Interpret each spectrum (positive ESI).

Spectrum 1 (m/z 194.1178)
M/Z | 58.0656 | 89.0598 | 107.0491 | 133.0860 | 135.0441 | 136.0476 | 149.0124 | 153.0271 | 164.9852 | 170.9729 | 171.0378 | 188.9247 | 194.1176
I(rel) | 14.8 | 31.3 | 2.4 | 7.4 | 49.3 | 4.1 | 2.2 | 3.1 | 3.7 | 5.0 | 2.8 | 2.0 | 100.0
assignment | C3H8N+ loss of C8H8O2 | - | C7H7O+ loss of C4H9NO | - | C8H7O2+ loss of C3H9N | - | - | - | - | - | - | - | C11H16NO2+ (precursor)
Call: The ion is C11H16NO2+. (p = 0.99). Retention 3 s.
Candidates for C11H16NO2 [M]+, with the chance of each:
- 0.15 (4-carboxyphenyl)methyl-trimethylazanium, C[N+](C)(C)Cc1ccc(C(=O)O)cc1
- 0.07 C[N+](C)(C)CC(=O)c1ccc(O)cc1 (in silico)
- 0.78 not listed

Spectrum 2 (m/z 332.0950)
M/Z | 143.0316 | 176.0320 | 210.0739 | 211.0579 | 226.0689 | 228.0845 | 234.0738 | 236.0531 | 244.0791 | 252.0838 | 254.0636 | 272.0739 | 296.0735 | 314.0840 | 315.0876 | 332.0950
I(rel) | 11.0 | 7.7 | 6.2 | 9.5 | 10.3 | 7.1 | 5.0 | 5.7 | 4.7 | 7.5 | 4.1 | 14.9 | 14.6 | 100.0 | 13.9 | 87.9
assignment | C4H8NaO4+ loss of C7H11NO5 | - | C8H13NNaO4+ loss of C3H6O5 | C8H12NaO5+ loss of C3H7NO4 | C8H13NNaO5+ loss of C3H6O4 | C8H15NNaO5+ loss of C3H4O4 | - | - | C8H15NNaO6+ loss of C3H4O3 | C10H15NNaO5+ loss of CH4O4 | C9H13NNaO6+ loss of C2H6O3 | C9H15NNaO7+ loss of C2H4O2 | - | C11H17NNaO8+ loss of H2O | - | C11H19NNaO9+ (precursor)
Call: [M+Na]+, C11H19NO9, CC(O)=NC1C(O)CC(O)(C(=O)O)OC1C(O)C(O)CO, N-acetylneuraminate [level 2]. Retention 17 s.

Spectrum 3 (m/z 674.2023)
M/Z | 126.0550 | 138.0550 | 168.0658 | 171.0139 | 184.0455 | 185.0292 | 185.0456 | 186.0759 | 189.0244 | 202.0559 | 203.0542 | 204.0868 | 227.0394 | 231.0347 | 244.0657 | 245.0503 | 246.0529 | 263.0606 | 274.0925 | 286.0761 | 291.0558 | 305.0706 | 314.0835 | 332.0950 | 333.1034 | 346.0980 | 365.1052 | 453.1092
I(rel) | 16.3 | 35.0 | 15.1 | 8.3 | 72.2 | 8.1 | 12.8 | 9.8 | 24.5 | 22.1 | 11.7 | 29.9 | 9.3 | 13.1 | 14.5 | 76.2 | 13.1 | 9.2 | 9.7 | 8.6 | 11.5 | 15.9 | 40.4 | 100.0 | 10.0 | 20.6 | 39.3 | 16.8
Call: No confident match or formula. Retention 19 s.

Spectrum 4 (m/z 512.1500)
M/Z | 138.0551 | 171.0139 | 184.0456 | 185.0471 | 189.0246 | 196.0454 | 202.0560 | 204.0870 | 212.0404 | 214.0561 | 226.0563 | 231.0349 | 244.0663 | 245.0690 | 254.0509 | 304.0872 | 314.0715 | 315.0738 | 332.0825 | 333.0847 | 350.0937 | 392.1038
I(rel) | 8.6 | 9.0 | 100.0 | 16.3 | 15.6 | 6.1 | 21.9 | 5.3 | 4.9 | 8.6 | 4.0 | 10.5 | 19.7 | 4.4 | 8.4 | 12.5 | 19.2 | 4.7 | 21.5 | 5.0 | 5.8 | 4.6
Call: Not annotated. Retention 19 s.

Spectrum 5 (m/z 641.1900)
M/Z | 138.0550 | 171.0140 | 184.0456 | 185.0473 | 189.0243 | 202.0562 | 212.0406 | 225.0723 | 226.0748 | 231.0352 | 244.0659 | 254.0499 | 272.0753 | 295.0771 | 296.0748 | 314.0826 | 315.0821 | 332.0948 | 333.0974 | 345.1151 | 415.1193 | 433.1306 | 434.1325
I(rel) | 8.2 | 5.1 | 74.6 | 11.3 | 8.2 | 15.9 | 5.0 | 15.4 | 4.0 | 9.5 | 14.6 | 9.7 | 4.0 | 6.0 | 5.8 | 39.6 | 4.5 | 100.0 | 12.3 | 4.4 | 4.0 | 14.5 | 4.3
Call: No annotation. Retention 19 s.

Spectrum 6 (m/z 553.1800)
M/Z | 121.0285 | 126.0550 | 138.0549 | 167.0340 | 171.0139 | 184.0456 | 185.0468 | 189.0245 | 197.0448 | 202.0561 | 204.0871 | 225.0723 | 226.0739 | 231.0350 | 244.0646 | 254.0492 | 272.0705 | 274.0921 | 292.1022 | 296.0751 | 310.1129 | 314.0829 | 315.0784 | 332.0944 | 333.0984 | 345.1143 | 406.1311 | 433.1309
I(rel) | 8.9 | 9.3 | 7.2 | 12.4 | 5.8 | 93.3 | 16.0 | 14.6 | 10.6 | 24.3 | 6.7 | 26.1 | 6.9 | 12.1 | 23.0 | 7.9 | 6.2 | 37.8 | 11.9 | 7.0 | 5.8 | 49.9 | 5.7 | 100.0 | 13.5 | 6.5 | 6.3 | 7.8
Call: Unassigned. Retention 19 s.

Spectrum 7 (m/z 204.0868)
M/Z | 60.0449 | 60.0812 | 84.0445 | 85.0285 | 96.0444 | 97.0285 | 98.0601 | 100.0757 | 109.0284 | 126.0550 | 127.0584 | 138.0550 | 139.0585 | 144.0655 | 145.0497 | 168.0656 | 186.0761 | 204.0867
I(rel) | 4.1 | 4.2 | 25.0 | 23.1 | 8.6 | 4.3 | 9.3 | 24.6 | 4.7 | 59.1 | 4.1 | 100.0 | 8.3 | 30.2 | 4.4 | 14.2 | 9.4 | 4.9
assignment | C2H6NO+ loss of C6H8O4 | C3H10N+ loss of C5H4O5 | C4H6NO+ loss of C4H8O4 | C4H5O2+ loss of C4H9NO3 | C5H6NO+ loss of C3H8O4 | C5H5O2+ loss of C3H9NO3 | C5H8NO+ loss of C3H6O4 | C5H10NO+ loss of C3H4O4 | C6H5O2+ loss of C2H9NO3 | C6H8NO2+ loss of C2H6O3 | - | C7H8NO2+ loss of CH6O3 | - | C6H10NO3+ loss of C2H4O2 | C6H9O4+ loss of C2H5NO | C8H10NO3+ loss of 2 H2O | C8H12NO4+ loss of H2O | C8H14NO5+ (precursor)
Call: The ion is C8H14NO5+. Likely class: Organooxygen compounds. (p = 1.00) Possibly an in-source product of scan 3. Retention 20 s.

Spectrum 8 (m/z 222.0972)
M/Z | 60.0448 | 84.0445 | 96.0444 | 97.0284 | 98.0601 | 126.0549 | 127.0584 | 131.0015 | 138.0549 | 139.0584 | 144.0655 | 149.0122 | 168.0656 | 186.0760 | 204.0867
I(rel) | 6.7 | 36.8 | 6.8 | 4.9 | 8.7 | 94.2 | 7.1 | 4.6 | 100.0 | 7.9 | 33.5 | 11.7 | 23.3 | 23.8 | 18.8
assignment | C2H6NO+ loss of C6H10O5 | C4H6NO+ loss of C4H10O5 | C5H6NO+ loss of C3H10O5 | C5H5O2+ loss of C3H11NO4 | C5H8NO+ loss of C3H8O5 | C6H8NO2+ loss of C2H8O4 | - | - | C7H8NO2+ loss of CH8O4 | - | C6H10NO3+ loss of C2H6O3 | - | C8H10NO3+ loss of 3 H2O | C8H12NO4+ loss of 2 H2O | C8H14NO5+ loss of H2O
Call: C8H15NO6, seen as [M+H]+. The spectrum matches N-acetylglucosamine, CC(=O)NC1C(O)OC(CO)C(O)C1O (MSI level 2). The isomer N-Acetyl-D-Mannosamine (CC(O)=NC(C=O)C(O)C(O)C(O)CO) fits about as well. Belongs to Organooxygen compounds. Retention 20 s.

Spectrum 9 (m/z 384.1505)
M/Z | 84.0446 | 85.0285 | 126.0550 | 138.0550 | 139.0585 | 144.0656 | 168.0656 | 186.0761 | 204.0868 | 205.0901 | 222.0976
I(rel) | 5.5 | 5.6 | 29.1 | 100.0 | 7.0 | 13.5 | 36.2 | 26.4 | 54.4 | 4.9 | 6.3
assignment | C4H6NO+ | C4H5O2+ | C6H8NO2+ | C7H8NO2+ | - | C6H10NO3+ | C8H10NO3+ | C8H12NO4+ loss of C6H14O7 | C8H14NO5+ loss of C6H12O6 | - | C8H16NO6+ loss of C6H10O5
Call: Gal.beta.1-4GlcNAc, CC(=O)NC1C(O)OC(CO)C(OC2OC(CO)C(O)C(O)C2O)C1O or a close isomer (C14H25NO11, [M+H]+). Likely class: Organooxygen compounds. (p = 1.00). Retention 20 s.
Candidates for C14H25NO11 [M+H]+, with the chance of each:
- 0.28 Gal.beta.1-4GlcNAc, CC(=O)NC1C(O)OC(CO)C(OC2OC(CO)C(O)C(O)C2O)C1O
- 0.14 Glycan Lacto-N-biose, CC(=O)NC1C(O)OC(CO)C(O)C1OC1OC(CO)C(O)C(O)C1O
- 0.07 beta-Galp-(1->6)-GlcNAcp, CC(=O)NC1C(O)OC(COC2OC(CO)C(O)C(O)C2O)C(O)C1O
- 0.03 beta-GalpNAc-(1->2)-Galp, CC(=O)NC1C(OC2C(O)OC(CO)C(O)C2O)OC(CO)C(O)C1O
- 0.48 not listed

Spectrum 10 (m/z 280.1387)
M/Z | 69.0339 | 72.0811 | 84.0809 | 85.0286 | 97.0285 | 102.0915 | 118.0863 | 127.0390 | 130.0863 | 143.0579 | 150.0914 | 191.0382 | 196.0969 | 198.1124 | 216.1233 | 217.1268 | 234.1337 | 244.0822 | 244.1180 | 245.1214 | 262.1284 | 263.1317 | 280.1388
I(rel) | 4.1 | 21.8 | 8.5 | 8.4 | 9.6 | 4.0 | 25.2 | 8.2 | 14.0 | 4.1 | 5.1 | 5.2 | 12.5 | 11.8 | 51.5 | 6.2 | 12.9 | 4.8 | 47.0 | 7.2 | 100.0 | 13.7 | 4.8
assignment | C4H5O+ | C4H10N+ | C5H10N+ loss of C6H12O7 | C4H5O2+ loss of C7H17NO5 | C5H5O2+ loss of C6H17NO5 | C5H12NO+ loss of C6H10O6 | C5H12NO2+ loss of C6H10O5 | C6H7O3+ loss of C5H15NO4 | C6H12NO2+ loss of C5H10O5 | - | C9H12NO+ loss of C2H10O6 | - | C10H14NO3+ loss of CH8O4 | C10H16NO3+ loss of CH6O4 | C10H18NO4+ loss of CH2O2 + H2O | - | C10H20NO5+ loss of CH2O2 | - | C11H18NO5+ loss of 2 H2O | - | C11H20NO6+ loss of H2O | - | C11H22NO7+ (precursor)
Call: Ion C11H22NO7+, likely [M+H]+ of C11H21NO7; structure open. Likely class: Carboxylic acids and derivatives. (p = 0.99). Retention 21 s.
Candidates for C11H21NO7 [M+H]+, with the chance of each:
- 0.16 N-(1-Deoxy-1-fructosyl)valine, CC(C)C(NCC1(O)OC(CO)C(O)C1O)C(=O)O
- 0.08 CC(C)C(NCC(=O)C(O)C(O)C(O)CO)C(=O)O
- 0.07 N-(1-deoxy-fructopyranos-1-yl)-valine betaine, CC(C)C(NCC1(O)OCC(O)C(O)C1O)C(=O)O
- 0.69 not listed

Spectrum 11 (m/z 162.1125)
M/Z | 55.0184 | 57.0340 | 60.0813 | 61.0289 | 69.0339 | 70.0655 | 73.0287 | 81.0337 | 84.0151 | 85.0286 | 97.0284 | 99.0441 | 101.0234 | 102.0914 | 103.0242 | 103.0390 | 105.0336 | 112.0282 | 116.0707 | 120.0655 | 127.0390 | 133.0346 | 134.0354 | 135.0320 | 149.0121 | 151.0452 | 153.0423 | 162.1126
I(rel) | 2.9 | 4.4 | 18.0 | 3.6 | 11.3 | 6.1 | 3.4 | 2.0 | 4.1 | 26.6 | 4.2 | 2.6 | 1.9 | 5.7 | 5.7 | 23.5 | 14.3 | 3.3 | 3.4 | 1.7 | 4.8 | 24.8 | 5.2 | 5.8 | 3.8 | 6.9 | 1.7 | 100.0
assignment | C3H3O+ loss of C4H13NO2 | C3H5O+ loss of C4H11NO2 | C3H10N+ loss of C4H6O3 | C2H5O2+ loss of C5H11NO | C4H5O+ loss of C3H11NO2 | C4H8N+ loss of C3H8O3 | C3H5O2+ loss of C4H11NO | C5H5O+ loss of C2H11NO2 | - | C4H5O2+ loss of C3H11NO | - | C5H7O2+ loss of C2H9NO | - | C5H12NO+ loss of C2H4O2 | - | C4H7O3+ loss of C3H9N | - | - | C5H10NO2+ loss of C2H6O | C4H10NO3+ loss of C3H6 | - | - | - | - | - | - | - | C7H16NO3+ (precursor)
Call: The ion is C7H16NO3+. (p = 0.99). Retention 21 s.

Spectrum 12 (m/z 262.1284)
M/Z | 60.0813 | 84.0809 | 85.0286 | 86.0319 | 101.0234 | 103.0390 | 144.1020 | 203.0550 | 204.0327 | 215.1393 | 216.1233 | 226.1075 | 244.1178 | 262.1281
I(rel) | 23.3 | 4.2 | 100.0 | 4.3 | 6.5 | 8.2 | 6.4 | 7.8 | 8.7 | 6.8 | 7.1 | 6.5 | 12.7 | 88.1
assignment | C3H10N+ | C5H10N+ loss of C6H10O6 | C4H5O2+ loss of C7H15NO4 | - | C4H5O3+ loss of C7H15NO3 | C4H7O3+ loss of C7H13NO3 | C7H14NO2+ loss of C4H6O4 | C8H11O6+ loss of C3H9N | - | - | C10H18NO4+ loss of CH2O2 | C11H16NO4+ loss of 2 H2O | C11H18NO5+ loss of H2O | C11H20NO6+ (precursor)
Call: [M+H]+ of CAR 4:1;O2, C11H19NO6 (rule-based lipid annotation). Co-elutes with scan 10, which gives this ion as a fragment: possibly formed in the source. Retention 22 s.

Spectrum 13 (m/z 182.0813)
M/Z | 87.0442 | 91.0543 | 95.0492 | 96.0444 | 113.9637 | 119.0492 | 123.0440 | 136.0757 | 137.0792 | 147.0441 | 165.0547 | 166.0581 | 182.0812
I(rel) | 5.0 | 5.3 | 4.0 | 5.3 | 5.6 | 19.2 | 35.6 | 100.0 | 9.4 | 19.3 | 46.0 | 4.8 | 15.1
assignment | - | C7H7+ loss of C2H5NO3 | C6H7O+ loss of C3H5NO2 | - | - | C8H7O+ loss of CH5NO2 | C7H7O2+ loss of C2H5NO | C8H10NO+ loss of CH2O2 | - | C9H7O2+ loss of H2O + NH3 | C9H9O3+ loss of NH3 | - | C9H12NO3+ (precursor)
Call: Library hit: Tyrosine; C9H11NO3; [M+H]+; NC(Cc1ccc(O)cc1)C(=O)O. Retention 23 s.

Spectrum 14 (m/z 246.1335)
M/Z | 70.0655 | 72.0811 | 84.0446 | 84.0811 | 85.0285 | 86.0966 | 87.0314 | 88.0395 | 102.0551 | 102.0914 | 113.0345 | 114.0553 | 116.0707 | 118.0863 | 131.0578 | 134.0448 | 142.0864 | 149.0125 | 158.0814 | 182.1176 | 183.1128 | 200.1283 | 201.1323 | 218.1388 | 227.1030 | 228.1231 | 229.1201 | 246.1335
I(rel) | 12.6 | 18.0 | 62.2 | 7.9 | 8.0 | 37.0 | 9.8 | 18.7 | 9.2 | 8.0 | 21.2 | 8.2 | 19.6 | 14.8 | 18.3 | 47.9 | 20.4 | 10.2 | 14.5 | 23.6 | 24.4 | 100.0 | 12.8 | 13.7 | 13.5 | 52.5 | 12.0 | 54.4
assignment | C4H8N+ loss of C7H12O5 | C4H10N+ loss of C7H10O5 | C4H6NO+ loss of C7H14O4 | C5H10N+ loss of C6H10O5 | C4H5O2+ loss of C7H15NO3 | C5H12N+ loss of C6H8O5 | - | C3H6NO2+ loss of C8H14O3 | C4H8NO2+ loss of C7H12O3 | C5H12NO+ loss of C6H8O4 | - | C5H8NO2+ loss of C6H12O3 | C5H10NO2+ loss of C6H10O3 | C5H12NO2+ loss of C6H8O3 | - | C4H8NO4+ loss of C7H12O | C7H12NO2+ loss of C4H8O3 | - | C7H12NO3+ loss of C4H8O2 | C10H16NO2+ loss of CH2O2 + H2O | - | C10H18NO3+ loss of CH2O2 | - | C10H20NO4+ loss of CO | - | C11H18NO4+ loss of H2O | - | C11H20NO5+ (precursor)
Call: Ion C11H20NO5+, likely [M+H]+ of C11H19NO5; structure open. Likely class: Carboxylic acids and derivatives. (p = 0.89). Retention 24 s.

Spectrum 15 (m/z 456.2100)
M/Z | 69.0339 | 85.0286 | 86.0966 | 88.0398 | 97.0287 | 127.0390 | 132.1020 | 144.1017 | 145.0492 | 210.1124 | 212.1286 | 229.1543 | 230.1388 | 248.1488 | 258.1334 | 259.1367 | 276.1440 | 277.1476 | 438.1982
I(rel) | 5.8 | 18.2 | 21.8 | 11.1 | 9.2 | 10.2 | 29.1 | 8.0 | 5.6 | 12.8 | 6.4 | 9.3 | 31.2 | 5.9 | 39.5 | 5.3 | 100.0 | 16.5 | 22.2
assignment | C4H5O+ | C4H5O2+ | C5H12N+ | C3H6NO2+ | C5H5O2+ | C6H7O3+ | C6H14NO2+ | C7H14NO2+ | C6H9O4+ | C11H16NO3+ | C11H18NO3+ | - | C11H20NO4+ | C11H22NO5+ | C12H20NO5+ loss of C6H14O7 | - | C12H22NO6+ loss of C6H12O6 | - | C18H32NO11+ loss of H2O
Call: Ion C18H34NO12+, likely [M+H]+ of C18H33NO12; structure open. (p = 0.97). Retention 25 s.
Candidates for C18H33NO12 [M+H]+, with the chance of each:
- 0.23 CC(C)CC(NCC1(O)OCC(O)C(OC2OC(CO)C(O)C(O)C2O)C1O)C(=O)O
- 0.13 CC(C)CC(NCC1(O)OC(CO)C(OC2OC(CO)C(O)C(O)C2O)C1O)C(=O)O
- 0.64 not listed

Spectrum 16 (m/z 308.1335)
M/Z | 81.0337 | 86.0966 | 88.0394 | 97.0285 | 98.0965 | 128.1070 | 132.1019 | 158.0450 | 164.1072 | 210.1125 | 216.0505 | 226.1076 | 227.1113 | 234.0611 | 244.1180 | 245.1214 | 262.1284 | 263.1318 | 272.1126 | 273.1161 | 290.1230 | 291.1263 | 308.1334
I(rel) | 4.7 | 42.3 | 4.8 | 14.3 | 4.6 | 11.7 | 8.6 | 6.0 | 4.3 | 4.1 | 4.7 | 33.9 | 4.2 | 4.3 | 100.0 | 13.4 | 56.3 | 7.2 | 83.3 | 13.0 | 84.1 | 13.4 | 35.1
assignment | - | C5H12N+ | - | C5H5O2+ | C6H12N+ | C7H14NO+ loss of C5H8O7 | C6H14NO2+ loss of C6H8O6 | - | C10H14NO+ loss of C2H8O7 | C11H16NO3+ loss of CH6O5 | - | C11H16NO4+ loss of CH6O4 | - | - | C11H18NO5+ loss of CH2O2 + H2O | - | C11H20NO6+ loss of CH2O2 | - | C12H18NO6+ loss of 2 H2O | - | C12H20NO7+ loss of H2O | - | C12H22NO8+ (precursor)
Call: Level 3: related to the [M+H]+ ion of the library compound, CC(C)(C)C(N)C(=O)OCC(=O)C(O)C(O)C(O)CO, with +O -H2 (+13.9793 Da). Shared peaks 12, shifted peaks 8. That gives C12H21NO8 ([M+H]+). The scaffold is a hypothesis. Retention 25 s.

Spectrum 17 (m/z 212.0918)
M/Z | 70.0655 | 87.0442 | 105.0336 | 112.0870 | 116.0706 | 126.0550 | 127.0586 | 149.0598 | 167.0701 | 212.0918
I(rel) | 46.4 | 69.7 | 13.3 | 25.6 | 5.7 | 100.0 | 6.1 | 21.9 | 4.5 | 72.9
assignment | C4H8N+ loss of C6H6O4 | C4H7O2+ loss of C6H7NO2 | C7H5O+ loss of C3H9NO3 | - | C5H10NO2+ loss of C5H4O2 | C6H8NO2+ loss of C4H6O2 | - | C9H9O2+ loss of CH5NO2 | C9H11O3+ loss of CH3NO | C10H14NO4+ (precursor)
Call: The ion is C10H14NO4+. Likely class: Pyridines and derivatives. (p = 0.99). Retention 27 s.
Candidates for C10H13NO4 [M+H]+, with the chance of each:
- 0.27 4-(3-hydroxy-2-methyl-4-oxo-1-pyridinyl)butanoic acid, Cc1c(O)c(=O)ccn1CCCC(=O)O
- 0.73 not listed

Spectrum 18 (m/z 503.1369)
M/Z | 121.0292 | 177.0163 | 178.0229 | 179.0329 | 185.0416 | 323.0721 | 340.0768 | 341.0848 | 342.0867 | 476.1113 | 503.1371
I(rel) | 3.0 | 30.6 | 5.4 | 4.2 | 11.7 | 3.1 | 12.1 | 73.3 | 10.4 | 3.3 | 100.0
assignment | C7H5O2+ | C7H6NaO4+ | - | C9H7O4+ | C6H10NaO5+ | C13H16NaO8+ loss of C6H12O6 | C13H17NaO9+• | C13H18NaO9+ loss of C6H10O5 | - | - | C19H28NaO14+ (precursor)
Call: Ion C19H28NaO14+, likely [M+Na]+ of C19H28O14; structure open. Likely class: Organooxygen compounds. (p = 0.99). Retention 27 s.
Candidates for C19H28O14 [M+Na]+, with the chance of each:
- 0.11 COc1cc(O)cc(OC2OC(CO)C(O)C(O)C2O)c1OC1OC(CO)C(O)C(O)C1O (in silico)
- 0.04 COc1c(OC2OC(CO)C(O)C(O)C2O)ccc(OC2OC(CO)C(O)C(O)C2O)c1O (in silico)
- 0.04 COc1cc(OC2OC(CO)C(O)C(O)C2O)cc(O)c1OC1OC(CO)C(O)C(O)C1O (in silico)
- 0.81 not listed

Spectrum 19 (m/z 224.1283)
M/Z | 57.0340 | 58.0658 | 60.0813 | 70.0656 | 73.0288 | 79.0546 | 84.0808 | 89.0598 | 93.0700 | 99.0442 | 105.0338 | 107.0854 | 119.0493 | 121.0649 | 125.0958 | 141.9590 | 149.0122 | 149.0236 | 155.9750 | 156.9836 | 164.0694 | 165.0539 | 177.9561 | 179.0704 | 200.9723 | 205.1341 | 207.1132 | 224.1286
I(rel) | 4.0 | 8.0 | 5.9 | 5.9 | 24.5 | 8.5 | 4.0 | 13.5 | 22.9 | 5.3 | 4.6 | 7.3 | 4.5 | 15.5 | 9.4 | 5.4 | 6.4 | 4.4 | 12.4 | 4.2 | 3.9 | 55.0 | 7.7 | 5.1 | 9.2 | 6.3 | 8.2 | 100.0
assignment | C3H5O+ loss of C9H13NO2 | C3H8N+ loss of C9H10O3 | C3H10N+ loss of C9H8O3 | C4H8N+ loss of C8H10O3 | C3H5O2+ loss of C9H13NO | C6H7+ loss of C6H11NO3 | C5H10N+ loss of C7H8O3 | - | C7H9+ loss of C5H9NO3 | C5H7O2+ loss of C7H11NO | C7H5O+ loss of C5H13NO2 | C8H11+ loss of C4H7NO3 | C8H7O+ loss of C4H11NO2 | C8H9O+ loss of C4H9NO2 | C8H13O+ loss of C4H5NO2 | - | - | - | - | - | - | C9H9O3+ loss of C3H9N | - | C10H11O3+ loss of C2H7N | - | - | - | C12H18NO3+ (precursor)
Call: The ion is C12H18NO3+. (p = 0.99). Retention 29 s.

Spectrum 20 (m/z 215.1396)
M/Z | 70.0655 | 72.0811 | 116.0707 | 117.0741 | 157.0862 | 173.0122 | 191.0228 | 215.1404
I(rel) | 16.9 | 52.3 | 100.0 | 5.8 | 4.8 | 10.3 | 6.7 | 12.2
assignment | C4H8N+ loss of C6H11NO3 | C4H10N+ loss of C6H9NO3 | C5H10NO2+ loss of C5H9NO | - | - | - | - | C10H19N2O3+ (precursor)
Call: Level 3: C10H18N2O3 | [M+H]+ | Valylproline or isomer | CC(C)C(N)C(=O)N1CCCC1C(=O)O. Retention 29 s.

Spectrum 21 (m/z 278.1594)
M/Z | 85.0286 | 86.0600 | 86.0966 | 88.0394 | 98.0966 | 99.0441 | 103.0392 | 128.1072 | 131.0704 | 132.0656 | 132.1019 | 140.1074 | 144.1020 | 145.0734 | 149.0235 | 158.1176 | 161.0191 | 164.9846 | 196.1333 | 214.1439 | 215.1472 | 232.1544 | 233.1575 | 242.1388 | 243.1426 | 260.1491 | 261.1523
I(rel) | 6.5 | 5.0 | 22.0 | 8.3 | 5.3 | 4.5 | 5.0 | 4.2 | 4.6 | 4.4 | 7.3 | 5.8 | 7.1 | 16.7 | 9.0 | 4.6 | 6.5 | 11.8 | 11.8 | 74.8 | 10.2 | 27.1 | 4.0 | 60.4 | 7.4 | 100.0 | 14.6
assignment | C4H5O2+ loss of C8H19NO4 | C4H8NO+ loss of C8H16O5 | C5H12N+ loss of C7H12O6 | C3H6NO2+ loss of C9H18O4 | C6H12N+ loss of C6H12O6 | C5H7O2+ loss of C7H17NO4 | C4H7O3+ loss of C8H17NO3 | C7H14NO+ loss of C5H10O5 | C6H11O3+ loss of C6H13NO3 | C5H10NO3+ loss of C7H14O3 | C6H14NO2+ loss of C6H10O4 | C8H14NO+ loss of C4H10O5 | C7H14NO2+ loss of C5H10O4 | - | C8H5O3+ loss of C4H19NO3 | C8H16NO2+ loss of C4H8O4 | - | - | C11H18NO2+ loss of CH6O4 | C11H20NO3+ loss of CH2O2 + H2O | - | C11H22NO4+ loss of CH2O2 | - | C12H20NO4+ loss of 2 H2O | - | C12H22NO5+ loss of H2O | -
Call: Ion C12H24NO6+, likely [M+H]+ of C12H23NO6; structure open. (p = 0.96). Retention 30 s.

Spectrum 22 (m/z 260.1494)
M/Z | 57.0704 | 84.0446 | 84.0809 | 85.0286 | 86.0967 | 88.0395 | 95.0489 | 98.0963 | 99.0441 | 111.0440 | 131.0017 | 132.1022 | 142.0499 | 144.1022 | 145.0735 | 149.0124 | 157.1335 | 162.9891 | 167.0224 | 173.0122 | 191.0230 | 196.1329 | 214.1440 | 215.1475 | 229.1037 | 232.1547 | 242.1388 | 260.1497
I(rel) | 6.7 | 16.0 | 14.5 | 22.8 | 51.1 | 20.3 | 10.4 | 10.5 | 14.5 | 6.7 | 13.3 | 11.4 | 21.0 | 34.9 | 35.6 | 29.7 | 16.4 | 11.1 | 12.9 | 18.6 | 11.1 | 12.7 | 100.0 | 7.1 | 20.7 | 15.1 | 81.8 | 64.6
assignment | C4H9+ | C4H6NO+ loss of C8H16O4 | C5H10N+ loss of C7H12O5 | C4H5O2+ loss of C8H17NO3 | C5H12N+ loss of C7H10O5 | C3H6NO2+ loss of C9H16O3 | C6H7O+ loss of C6H15NO4 | C6H12N+ loss of C6H10O5 | C5H7O2+ loss of C7H15NO3 | C6H7O2+ loss of C6H15NO3 | - | C6H14NO2+ loss of C6H8O3 | C6H8NO3+ loss of C6H14O2 | C7H14NO2+ loss of C5H8O3 | - | - | - | - | - | - | - | C11H18NO2+ loss of CH2O2 + H2O | C11H20NO3+ loss of CH2O2 | - | - | C11H22NO4+ loss of CO | C12H20NO4+ loss of H2O | C12H22NO5+ (precursor)
Call: The ion is C12H22NO5+. Likely class: Carboxylic acids and derivatives. (p = 1.00). Retention 31 s.

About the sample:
Species: Homo sapiens
MS platform: Q Exactive
Time: day 2
Method: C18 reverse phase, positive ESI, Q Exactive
Extract: ethanol-water (9:1)
Material: feces
Repository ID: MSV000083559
